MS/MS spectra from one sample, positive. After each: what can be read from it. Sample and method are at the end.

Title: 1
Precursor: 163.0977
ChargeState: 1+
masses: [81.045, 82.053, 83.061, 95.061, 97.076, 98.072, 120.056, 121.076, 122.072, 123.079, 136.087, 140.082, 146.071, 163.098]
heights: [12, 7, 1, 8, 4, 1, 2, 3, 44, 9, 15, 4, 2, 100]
label: ["C4H5N2+", null, null, "C5H7N2+", "C5H9N2+", null, "C6H6N3+", "C7H9N2+", "C6H8N3+", "C6H9N3+•", "C7H10N3+", null, "C8H8N3+", "C8H11N4+ (precursor)"]
ID: Ion formula C8H11N4+; adduct and structure open. RT = 10.8 min

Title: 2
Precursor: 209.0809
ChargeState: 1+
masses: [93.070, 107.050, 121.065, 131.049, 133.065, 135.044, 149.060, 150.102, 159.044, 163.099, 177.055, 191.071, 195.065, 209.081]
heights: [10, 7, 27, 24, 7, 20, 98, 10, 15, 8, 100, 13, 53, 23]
label: ["C7H9+", "C7H7O+", "C8H9O+", "C9H7O+", "C9H9O+", "C8H7O2+", "C9H9O2+", null, "C10H7O2+", null, "C10H9O3+", "C11H11O3+", "C10H11O4+", "C11H13O4+ (precursor)"]
ID: Ion formula C11H13O4+; adduct and structure open. RT = 10.6 min

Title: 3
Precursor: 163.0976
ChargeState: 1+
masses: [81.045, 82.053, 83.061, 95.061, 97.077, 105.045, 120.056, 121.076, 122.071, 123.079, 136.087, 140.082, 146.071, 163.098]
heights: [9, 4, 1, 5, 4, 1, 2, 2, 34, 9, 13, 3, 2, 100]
label: ["C4H5N2+", null, null, "C5H7N2+", "C5H9N2+", null, "C6H6N3+", "C7H9N2+", "C6H8N3+", "C6H9N3+•", "C7H10N3+", null, "C8H8N3+", "C8H11N4+ (precursor)"]
ID: Ion formula C8H11N4+; adduct and structure open. RT = 10.6 min

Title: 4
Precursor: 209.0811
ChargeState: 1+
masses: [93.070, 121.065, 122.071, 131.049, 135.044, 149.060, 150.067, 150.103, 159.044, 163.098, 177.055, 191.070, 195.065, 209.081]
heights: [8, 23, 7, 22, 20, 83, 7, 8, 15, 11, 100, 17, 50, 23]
label: ["C7H9+", "C8H9O+", null, "C9H7O+", "C8H7O2+", "C9H9O2+", null, null, "C10H7O2+", null, "C10H9O3+", "C11H11O3+", "C10H11O4+", "C11H13O4+ (precursor)"]
ID: Ion formula C11H13O4+; adduct and structure open. RT = 10.9 min

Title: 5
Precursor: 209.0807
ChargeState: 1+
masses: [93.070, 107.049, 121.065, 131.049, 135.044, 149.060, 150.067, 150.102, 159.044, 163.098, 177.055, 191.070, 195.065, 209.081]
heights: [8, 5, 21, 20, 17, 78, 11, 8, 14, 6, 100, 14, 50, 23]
label: ["C7H9+", "C7H7O+", "C8H9O+", "C9H7O+", "C8H7O2+", "C9H9O2+", null, null, "C10H7O2+", null, "C10H9O3+", "C11H11O3+", "C10H11O4+", "C11H13O4+ (precursor)"]
ID: Ion formula C11H13O4+; adduct and structure open. RT = 10.4 min

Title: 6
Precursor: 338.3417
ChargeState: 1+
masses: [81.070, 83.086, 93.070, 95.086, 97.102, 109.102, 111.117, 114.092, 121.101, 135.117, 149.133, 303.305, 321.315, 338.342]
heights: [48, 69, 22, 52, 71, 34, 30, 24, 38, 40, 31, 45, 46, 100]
label: ["C6H9+", "C6H11+", "C7H9+", "C7H11+", "C7H13+", "C8H13+", "C8H15+", "C6H12NO+", "C9H13+", "C10H15+", "C11H17+", "C22H39+", "C22H41O+", "C22H44NO+ (precursor)"]
ID: Ion formula C22H44NO+; adduct and structure open. Class: Fatty Acyls. RT = 10.6 min

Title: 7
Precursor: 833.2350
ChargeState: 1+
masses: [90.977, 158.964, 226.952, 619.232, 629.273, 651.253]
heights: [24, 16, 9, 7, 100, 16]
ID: Not annotated. RT = 10.3 min

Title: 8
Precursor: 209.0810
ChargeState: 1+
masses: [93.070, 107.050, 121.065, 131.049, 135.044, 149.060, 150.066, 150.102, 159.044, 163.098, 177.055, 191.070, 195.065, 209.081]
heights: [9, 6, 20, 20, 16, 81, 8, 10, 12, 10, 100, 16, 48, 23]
label: ["C7H9+", "C7H7O+", "C8H9O+", "C9H7O+", "C8H7O2+", "C9H9O2+", null, null, "C10H7O2+", null, "C10H9O3+", "C11H11O3+", "C10H11O4+", "C11H13O4+ (precursor)"]
ID: Ion formula C11H13O4+; adduct and structure open. RT = 11.0 min

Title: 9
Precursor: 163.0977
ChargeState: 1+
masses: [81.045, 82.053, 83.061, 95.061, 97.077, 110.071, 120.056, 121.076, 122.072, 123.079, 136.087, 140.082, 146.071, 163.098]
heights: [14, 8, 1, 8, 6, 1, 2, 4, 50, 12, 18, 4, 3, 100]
label: ["C4H5N2+", null, null, "C5H7N2+", "C5H9N2+", null, null, "C7H9N2+", "C6H8N3+", "C6H9N3+•", "C7H10N3+", null, "C8H8N3+", "C8H11N4+ (precursor)"]
ID: Ion formula C8H11N4+; adduct and structure open. RT = 10.9 min

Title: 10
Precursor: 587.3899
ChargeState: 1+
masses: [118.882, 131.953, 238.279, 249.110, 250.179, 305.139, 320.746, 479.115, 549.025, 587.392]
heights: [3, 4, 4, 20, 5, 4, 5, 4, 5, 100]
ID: No annotation. RT = 10.2 min

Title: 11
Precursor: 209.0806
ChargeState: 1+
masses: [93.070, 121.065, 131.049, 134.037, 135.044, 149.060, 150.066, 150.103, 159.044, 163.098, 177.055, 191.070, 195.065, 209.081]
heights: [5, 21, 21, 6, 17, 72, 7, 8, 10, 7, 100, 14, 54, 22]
label: ["C7H9+", "C8H9O+", "C9H7O+", null, "C8H7O2+", "C9H9O2+", null, null, "C10H7O2+", null, "C10H9O3+", "C11H11O3+", "C10H11O4+", "C11H13O4+ (precursor)"]
ID: Ion formula C11H13O4+; adduct and structure open. RT = 10.7 min

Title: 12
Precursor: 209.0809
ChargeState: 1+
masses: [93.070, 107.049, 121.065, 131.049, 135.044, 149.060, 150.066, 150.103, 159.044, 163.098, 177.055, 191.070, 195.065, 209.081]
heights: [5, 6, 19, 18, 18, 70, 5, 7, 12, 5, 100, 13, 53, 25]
label: ["C7H9+", "C7H7O+", "C8H9O+", "C9H7O+", "C8H7O2+", "C9H9O2+", null, null, "C10H7O2+", null, "C10H9O3+", "C11H11O3+", "C10H11O4+", "C11H13O4+ (precursor)"]
ID: Ion formula C11H13O4+; adduct and structure open. RT = 10.5 min

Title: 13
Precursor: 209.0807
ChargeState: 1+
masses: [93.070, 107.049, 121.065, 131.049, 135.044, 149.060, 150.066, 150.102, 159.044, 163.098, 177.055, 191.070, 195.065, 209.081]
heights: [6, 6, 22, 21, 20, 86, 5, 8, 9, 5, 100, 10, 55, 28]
label: ["C7H9+", "C7H7O+", "C8H9O+", "C9H7O+", "C8H7O2+", "C9H9O2+", null, null, "C10H7O2+", null, "C10H9O3+", "C11H11O3+", "C10H11O4+", "C11H13O4+ (precursor)"]
ID: Ion formula C11H13O4+; adduct and structure open. RT = 10.2 min

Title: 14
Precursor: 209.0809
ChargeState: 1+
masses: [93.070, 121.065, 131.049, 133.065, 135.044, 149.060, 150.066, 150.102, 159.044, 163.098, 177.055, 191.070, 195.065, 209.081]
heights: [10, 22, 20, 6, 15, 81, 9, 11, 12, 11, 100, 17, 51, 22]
label: ["C7H9+", "C8H9O+", "C9H7O+", "C9H9O+", "C8H7O2+", "C9H9O2+", null, null, "C10H7O2+", null, "C10H9O3+", "C11H11O3+", "C10H11O4+", "C11H13O4+ (precursor)"]
ID: Ion formula C11H13O4+; adduct and structure open. RT = 11.1 min

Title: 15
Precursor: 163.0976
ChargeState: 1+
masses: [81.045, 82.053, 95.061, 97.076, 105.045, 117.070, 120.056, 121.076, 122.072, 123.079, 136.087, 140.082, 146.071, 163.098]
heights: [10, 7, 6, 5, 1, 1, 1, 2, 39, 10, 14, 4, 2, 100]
label: ["C4H5N2+", null, "C5H7N2+", "C5H9N2+", null, null, null, "C7H9N2+", "C6H8N3+", "C6H9N3+•", "C7H10N3+", null, "C8H8N3+", "C8H11N4+ (precursor)"]
ID: Ion formula C8H11N4+; adduct and structure open. RT = 10.7 min

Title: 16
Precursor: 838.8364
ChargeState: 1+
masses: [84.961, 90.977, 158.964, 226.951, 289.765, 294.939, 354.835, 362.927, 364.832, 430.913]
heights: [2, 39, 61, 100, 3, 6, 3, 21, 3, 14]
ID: No annotation. RT = 10.9 min

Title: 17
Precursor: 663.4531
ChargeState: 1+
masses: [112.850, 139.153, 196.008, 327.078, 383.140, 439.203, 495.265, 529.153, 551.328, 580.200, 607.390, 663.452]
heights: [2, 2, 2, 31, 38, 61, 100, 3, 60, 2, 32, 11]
label: [null, null, null, null, null, "C26H32O4P+", "C30H40O4P+", null, "C34H48O4P+", null, "C38H56O4P+", "C42H64O4P+ (precursor)"]
ID: C42H63O4P, seen as [M+H]+. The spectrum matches Tris(2,4-di-tert-butylphenyl)phosphate, CC(C)(C)c1ccc(OP(=O)(Oc2ccc(C(C)(C)C)cc2C(C)(C)C)Oc2ccc(C(C)(C)C)cc2C(C)(C)C)c(C(C)(C)C)c1 (MSI level 2). Regioisomers cannot be ruled out by MS2. Class: Organic acids and derivatives > Organic phosphoric acids and derivatives. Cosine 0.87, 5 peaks. RT = 10.4 min

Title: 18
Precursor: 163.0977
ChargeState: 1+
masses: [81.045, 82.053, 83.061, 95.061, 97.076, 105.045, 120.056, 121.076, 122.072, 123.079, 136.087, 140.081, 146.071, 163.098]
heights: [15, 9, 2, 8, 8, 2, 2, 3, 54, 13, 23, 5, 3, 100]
label: ["C4H5N2+", null, null, "C5H7N2+", "C5H9N2+", null, "C6H6N3+", "C7H9N2+", "C6H8N3+", "C6H9N3+•", "C7H10N3+", null, "C8H8N3+", "C8H11N4+ (precursor)"]
ID: Ion formula C8H11N4+; adduct and structure open. RT = 11.0 min

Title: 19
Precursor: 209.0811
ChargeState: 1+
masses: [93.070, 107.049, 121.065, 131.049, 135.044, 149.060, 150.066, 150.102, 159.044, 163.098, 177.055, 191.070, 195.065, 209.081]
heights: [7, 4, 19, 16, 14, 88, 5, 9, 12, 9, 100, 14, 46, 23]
label: ["C7H9+", "C7H7O+", "C8H9O+", "C9H7O+", "C8H7O2+", "C9H9O2+", null, null, "C10H7O2+", null, "C10H9O3+", "C11H11O3+", "C10H11O4+", "C11H13O4+ (precursor)"]
ID: Ion formula C11H13O4+; adduct and structure open. RT = 10.8 min

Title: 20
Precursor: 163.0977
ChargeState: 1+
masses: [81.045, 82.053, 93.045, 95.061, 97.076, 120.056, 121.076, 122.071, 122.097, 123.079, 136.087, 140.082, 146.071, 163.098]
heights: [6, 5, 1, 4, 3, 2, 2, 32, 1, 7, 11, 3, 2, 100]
label: ["C4H5N2+", null, null, "C5H7N2+", "C5H9N2+", "C6H6N3+", "C7H9N2+", "C6H8N3+", null, "C6H9N3+•", "C7H10N3+", null, "C8H8N3+", "C8H11N4+ (precursor)"]
ID: Ion formula C8H11N4+; adduct and structure open. RT = 10.5 min

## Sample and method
Species: Stachytarpheta cayennensis
Instrument: Q Exactive
Sample: method: C18 reverse phase, positive mode, Q Exactive; material: plant; extract: methanol-water (4:1); latitude and longitude as deposited: 21.64 N, 158.06 W
Title: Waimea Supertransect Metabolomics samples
